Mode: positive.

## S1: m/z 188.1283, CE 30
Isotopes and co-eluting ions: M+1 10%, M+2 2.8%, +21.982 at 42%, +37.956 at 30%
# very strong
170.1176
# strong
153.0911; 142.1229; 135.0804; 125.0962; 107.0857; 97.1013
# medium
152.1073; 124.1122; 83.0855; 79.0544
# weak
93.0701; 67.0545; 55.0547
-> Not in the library, but it fragments like Azelaic acid (O=C(O)CCCCCCCC(=O)O) offset by -0.9840 = +HN -O. Ion C9H18NO3+, neutral C9H17NO3. Probably O replaced by NH (such as acid to amide); the site is not known. Treat the relationship as a lead only. Elutes at 42 s.
Annotated peaks: 55.0547 C4H7+; 67.0545 C5H7+; 79.0544 C6H7+; 83.0855 C6H11+; 93.0701 C7H9+ (C2H9NO3 lost); 97.1013 C7H13+ (C2H5NO3 lost); 107.0857 C8H11+ (CH7NO3 lost); 124.1122 C8H14N+ (CH2O2 + H2O lost); 125.0962 C8H13O+ (CH5NO2 lost); 135.0804 C9H11O+ (2 H2O + NH3 lost); 142.1229 C8H16NO+ (CH2O2 lost); 152.1073 C9H14NO+ (2 H2O lost); 153.0911 C9H13O2+ (H2O + NH3 lost); 170.1176 C9H16NO2+ (H2O lost)

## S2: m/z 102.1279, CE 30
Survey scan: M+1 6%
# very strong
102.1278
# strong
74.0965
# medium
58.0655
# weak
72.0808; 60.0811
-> Ion C6H16N+, likely [M+H]+ of C6H15N; structure open. Elutes at 42 s.
Structure candidates for C6H15N [M+H]+, most likely first: Triethylamine, CCN(CC)CC: 0.45; none of these: 0.55
Annotated peaks: 58.0655 C3H8N+ (C3H8 lost); 60.0811 C3H10N+ (C3H6 lost); 72.0808 C4H10N+ (C2H6 lost); 74.0965 C4H12N+ (C2H4 lost); 102.1278 C6H16N+ precursor

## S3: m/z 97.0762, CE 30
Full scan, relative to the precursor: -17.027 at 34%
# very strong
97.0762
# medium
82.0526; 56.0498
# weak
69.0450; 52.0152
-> Composition C5H9N2+; not identified further. Elutes at 43 s.
Annotated peaks: 56.0498 C3H6N+ (C2H3N lost); 69.0450 C3H5N2+ (C2H4 lost); 97.0762 C5H9N2+ precursor

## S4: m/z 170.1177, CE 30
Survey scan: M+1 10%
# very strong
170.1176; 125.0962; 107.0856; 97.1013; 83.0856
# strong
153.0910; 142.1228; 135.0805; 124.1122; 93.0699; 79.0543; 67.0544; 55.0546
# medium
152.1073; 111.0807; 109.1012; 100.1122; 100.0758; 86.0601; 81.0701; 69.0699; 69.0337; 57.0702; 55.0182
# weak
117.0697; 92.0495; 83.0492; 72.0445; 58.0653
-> Composition C9H16NO2+; not identified further. Elutes at 43 s.
Annotated peaks: 55.0182 C3H3O+; 55.0546 C4H7+; 57.0702 C4H9+; 67.0544 C5H7+; 69.0337 C4H5O+; 69.0699 C5H9+; 79.0543 C6H7+ (C3H9NO2 lost); 81.0701 C6H9+ (C3H7NO2 lost); 83.0856 C6H11+ (C3H5NO2 lost); 86.0601 C4H8NO+ (C5H8O lost); 93.0699 C7H9+ (C2H7NO2 lost); 97.1013 C7H13+ (C2H3NO2 lost); 100.0758 C5H10NO+ (C4H6O lost); 100.1122 C6H14N+ (C3H2O2 lost); 107.0856 C8H11+ (CH5NO2 lost); 109.1012 C8H13+ (CH3NO2 lost); 111.0807 C7H11O+ (C2H5NO lost); 124.1122 C8H14N+ (CH2O2 lost); 125.0962 C8H13O+ (CH3NO lost); 135.0805 C9H11O+ (H2O + NH3 lost); 142.1228 C8H16NO+ (CO lost); 152.1073 C9H14NO+ (H2O lost); 153.0910 C9H13O2+ (NH3 lost); 170.1176 C9H16NO2+ precursor

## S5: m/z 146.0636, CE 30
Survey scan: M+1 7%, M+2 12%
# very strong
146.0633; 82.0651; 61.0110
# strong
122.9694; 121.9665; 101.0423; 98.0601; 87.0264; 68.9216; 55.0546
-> Composition C6H12NOS+; not identified further. Elutes at 43 s.
Annotated peaks: 55.0546 C4H7+ (C2H5NOS lost); 61.0110 C2H5S+ (C4H7NO lost); 82.0651 C5H8N+ (CH4OS lost); 87.0264 C4H7S+ (C2H5NO lost); 98.0601 C5H8NO+ (CH4S lost); 101.0423 C5H9S+ (CH3NO lost); 146.0633 C6H12NOS+ precursor

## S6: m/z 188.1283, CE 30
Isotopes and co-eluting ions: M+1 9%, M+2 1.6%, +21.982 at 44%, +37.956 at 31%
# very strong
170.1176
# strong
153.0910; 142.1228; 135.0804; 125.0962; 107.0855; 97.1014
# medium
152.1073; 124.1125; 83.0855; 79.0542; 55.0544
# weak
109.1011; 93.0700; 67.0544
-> Ion C9H18NO3+, likely [M+H]+ of C9H17NO3; structure open. Likely class: Fatty Acyls. Elutes at 45 s.
Structure candidates for C9H17NO3 [M+H]+, most likely first: 9-amino-9-oxononanoic acid, NC(=O)CCCCCCCC(=O)O: 0.35; 8-amino-7-oxononanoic acid, CC(N)C(=O)CCCCCC(=O)O: 0.07; 8-amino-2-methyl-8-oxooctanoic acid, CC(CCCCCC(N)=O)C(=O)O: 0.05; none of these: 0.53
Annotated peaks: 55.0544 C4H7+; 79.0542 C6H7+; 83.0855 C6H11+; 97.1014 C7H13+ (C2H5NO3 lost); 107.0855 C8H11+ (CH7NO3 lost); 124.1125 C8H14N+ (CH2O2 + H2O lost); 125.0962 C8H13O+ (CH5NO2 lost); 135.0804 C9H11O+ (2 H2O + NH3 lost); 142.1228 C8H16NO+ (CH2O2 lost); 152.1073 C9H14NO+ (2 H2O lost); 153.0910 C9H13O2+ (H2O + NH3 lost); 170.1176 C9H16NO2+ (H2O lost)

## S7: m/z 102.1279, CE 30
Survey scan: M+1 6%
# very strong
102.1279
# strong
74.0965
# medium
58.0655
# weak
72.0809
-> Ion C6H16N+, likely [M+H]+ of C6H15N; structure open. Likely class: Organonitrogen compounds. Elutes at 45 s.
Structure candidates for C6H15N [M+H]+, most likely first: Triethylamine, CCN(CC)CC: 0.45; none of these: 0.55
Annotated peaks: 58.0655 C3H8N+ (C3H8 lost); 72.0809 C4H10N+ (C2H6 lost); 74.0965 C4H12N+ (C2H4 lost); 102.1279 C6H16N+ precursor

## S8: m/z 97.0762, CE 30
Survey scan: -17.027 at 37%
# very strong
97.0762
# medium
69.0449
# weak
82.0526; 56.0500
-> Composition C5H9N2+; not identified further. Elutes at 46 s.
Annotated peaks: 56.0500 C3H6N+ (C2H3N lost); 69.0449 C3H5N2+ (C2H4 lost); 97.0762 C5H9N2+ precursor

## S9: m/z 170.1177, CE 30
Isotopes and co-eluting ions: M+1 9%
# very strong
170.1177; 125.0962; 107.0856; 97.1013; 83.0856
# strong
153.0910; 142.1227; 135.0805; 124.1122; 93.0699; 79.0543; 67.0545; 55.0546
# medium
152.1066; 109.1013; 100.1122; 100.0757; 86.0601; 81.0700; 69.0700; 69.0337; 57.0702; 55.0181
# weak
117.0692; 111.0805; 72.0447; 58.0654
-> Composition C9H16NO2+; not identified further. Elutes at 46 s.
Annotated peaks: 55.0181 C3H3O+; 55.0546 C4H7+; 57.0702 C4H9+; 67.0545 C5H7+; 69.0337 C4H5O+; 69.0700 C5H9+; 79.0543 C6H7+ (C3H9NO2 lost); 81.0700 C6H9+ (C3H7NO2 lost); 83.0856 C6H11+ (C3H5NO2 lost); 86.0601 C4H8NO+ (C5H8O lost); 93.0699 C7H9+ (C2H7NO2 lost); 97.1013 C7H13+ (C2H3NO2 lost); 100.0757 C5H10NO+ (C4H6O lost); 100.1122 C6H14N+ (C3H2O2 lost); 107.0856 C8H11+ (CH5NO2 lost); 109.1013 C8H13+ (CH3NO2 lost); 124.1122 C8H14N+ (CH2O2 lost); 125.0962 C8H13O+ (CH3NO lost); 135.0805 C9H11O+ (H2O + NH3 lost); 142.1227 C8H16NO+ (CO lost); 152.1066 C9H14NO+ (H2O lost); 153.0910 C9H13O2+ (NH3 lost); 170.1177 C9H16NO2+ precursor

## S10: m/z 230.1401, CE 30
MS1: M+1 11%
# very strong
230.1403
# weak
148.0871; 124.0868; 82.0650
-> Composition C12H16N5+; not identified further. Likely class: Diazines. Elutes at 46 s.
Annotated peaks: 82.0650 C5H8N+; 124.0868 C6H10N3+; 148.0871 C8H10N3+ (C4H6N2 lost); 230.1403 C12H16N5+ precursor

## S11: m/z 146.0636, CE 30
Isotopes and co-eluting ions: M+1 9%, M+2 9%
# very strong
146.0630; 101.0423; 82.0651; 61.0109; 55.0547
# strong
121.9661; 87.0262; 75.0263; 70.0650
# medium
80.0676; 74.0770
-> Composition C6H12NOS+; not identified further. Elutes at 47 s.
Annotated peaks: 55.0547 C4H7+ (C2H5NOS lost); 61.0109 C2H5S+ (C4H7NO lost); 70.0650 C4H8N+ (C2H4OS lost); 75.0263 C3H7S+ (C3H5NO lost); 82.0651 C5H8N+ (CH4OS lost); 87.0262 C4H7S+ (C2H5NO lost); 101.0423 C5H9S+ (CH3NO lost); 146.0630 C6H12NOS+ precursor

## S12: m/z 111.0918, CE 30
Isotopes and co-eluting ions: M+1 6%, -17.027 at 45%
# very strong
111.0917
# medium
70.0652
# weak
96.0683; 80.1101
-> Composition C6H11N2+; not identified further. Elutes at 48 s.
Annotated peaks: 70.0652 C4H8N+ (C2H3N lost); 111.0917 C6H11N2+ precursor

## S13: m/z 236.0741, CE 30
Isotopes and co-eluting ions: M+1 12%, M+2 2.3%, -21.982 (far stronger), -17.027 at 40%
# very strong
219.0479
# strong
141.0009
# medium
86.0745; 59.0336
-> Composition C12H14NO2S+; not identified further. Elutes at 48 s.
Annotated peaks: 141.0009 C6H5O2S+ (C6H9N lost); 219.0479 C12H11O2S+ (NH3 lost)

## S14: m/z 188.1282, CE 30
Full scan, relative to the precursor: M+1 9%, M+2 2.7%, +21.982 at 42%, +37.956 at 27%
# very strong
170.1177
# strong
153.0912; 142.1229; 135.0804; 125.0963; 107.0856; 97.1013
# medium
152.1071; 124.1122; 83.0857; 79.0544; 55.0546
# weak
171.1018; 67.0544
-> Ion C9H18NO3+, likely [M+H]+ of C9H17NO3; structure open. Likely class: Fatty Acyls. Elutes at 48 s.
Structure candidates for C9H17NO3 [M+H]+, most likely first: 9-amino-9-oxononanoic acid, NC(=O)CCCCCCCC(=O)O: 0.35; 8-amino-7-oxononanoic acid, CC(N)C(=O)CCCCCC(=O)O: 0.07; 8-amino-2-methyl-8-oxooctanoic acid, CC(CCCCCC(N)=O)C(=O)O: 0.05; none of these: 0.53
Annotated peaks: 55.0546 C4H7+; 79.0544 C6H7+; 83.0857 C6H11+; 97.1013 C7H13+ (C2H5NO3 lost); 107.0856 C8H11+ (CH7NO3 lost); 124.1122 C8H14N+ (CH2O2 + H2O lost); 125.0963 C8H13O+ (CH5NO2 lost); 135.0804 C9H11O+ (2 H2O + NH3 lost); 142.1229 C8H16NO+ (CH2O2 lost); 152.1071 C9H14NO+ (2 H2O lost); 153.0912 C9H13O2+ (H2O + NH3 lost); 170.1177 C9H16NO2+ (H2O lost)

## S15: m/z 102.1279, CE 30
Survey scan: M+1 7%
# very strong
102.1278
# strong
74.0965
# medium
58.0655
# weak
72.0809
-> Ion C6H16N+, likely [M+H]+ of C6H15N; structure open. Likely class: Organonitrogen compounds. Elutes at 49 s.
Structure candidates for C6H15N [M+H]+, most likely first: Triethylamine, CCN(CC)CC: 0.45; none of these: 0.55
Annotated peaks: 58.0655 C3H8N+ (C3H8 lost); 72.0809 C4H10N+ (C2H6 lost); 74.0965 C4H12N+ (C2H4 lost); 102.1278 C6H16N+ precursor

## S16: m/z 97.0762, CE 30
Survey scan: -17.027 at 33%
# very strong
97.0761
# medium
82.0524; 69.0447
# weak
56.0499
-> Composition C5H9N2+; not identified further. Elutes at 49 s.
Structure candidates, most likely first: 2-ethyl-1H-imidazole, CCc1ncc[nH]1 as [M+H]+: 0.25; 1,3-dimethylimidazolium, Cn1cc[n+](C)c1 as [M]+: 0.06; none of these: 0.69
Annotated peaks: 56.0499 C3H6N+ (C2H3N lost); 69.0447 C3H5N2+ (C2H4 lost); 97.0761 C5H9N2+ precursor

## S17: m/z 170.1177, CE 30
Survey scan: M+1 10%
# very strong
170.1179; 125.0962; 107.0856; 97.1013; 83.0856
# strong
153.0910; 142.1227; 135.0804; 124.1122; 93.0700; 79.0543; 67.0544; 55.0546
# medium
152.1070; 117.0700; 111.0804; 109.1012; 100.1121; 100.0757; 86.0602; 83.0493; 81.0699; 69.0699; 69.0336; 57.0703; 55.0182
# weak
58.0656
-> Composition C9H16NO2+; not identified further. Elutes at 49 s.
Annotated peaks: 55.0182 C3H3O+; 55.0546 C4H7+; 57.0703 C4H9+; 67.0544 C5H7+; 69.0336 C4H5O+; 69.0699 C5H9+; 79.0543 C6H7+ (C3H9NO2 lost); 81.0699 C6H9+ (C3H7NO2 lost); 83.0493 C5H7O+ (C4H9NO lost); 83.0856 C6H11+ (C3H5NO2 lost); 86.0602 C4H8NO+ (C5H8O lost); 93.0700 C7H9+ (C2H7NO2 lost); 97.1013 C7H13+ (C2H3NO2 lost); 100.0757 C5H10NO+ (C4H6O lost); 100.1121 C6H14N+ (C3H2O2 lost); 107.0856 C8H11+ (CH5NO2 lost); 109.1012 C8H13+ (CH3NO2 lost); 111.0804 C7H11O+ (C2H5NO lost); 117.0700 C9H9+ (2 H2O + NH3 lost); 124.1122 C8H14N+ (CH2O2 lost); 125.0962 C8H13O+ (CH3NO lost); 135.0804 C9H11O+ (H2O + NH3 lost); 142.1227 C8H16NO+ (CO lost); 152.1070 C9H14NO+ (H2O lost); 153.0910 C9H13O2+ (NH3 lost); 170.1179 C9H16NO2+ precursor

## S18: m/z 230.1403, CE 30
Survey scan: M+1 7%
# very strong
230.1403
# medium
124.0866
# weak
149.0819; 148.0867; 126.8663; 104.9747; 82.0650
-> Composition C12H16N5+; not identified further. Likely class: Diazines. Elutes at 50 s.
Annotated peaks: 82.0650 C5H8N+; 124.0866 C6H10N3+; 148.0867 C8H10N3+ (C4H6N2 lost); 149.0819 C7H9N4+ (C5H7N lost); 230.1403 C12H16N5+ precursor

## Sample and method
Organism or sample type: Arabidopsis thaliana
MS platform: Thermo Q Exactive HF hybrid Orbitrap
Method: HILIC amide, positive mode
Material: plant tissue
Project: Arabidopsis Nit1 knockout metabolomics
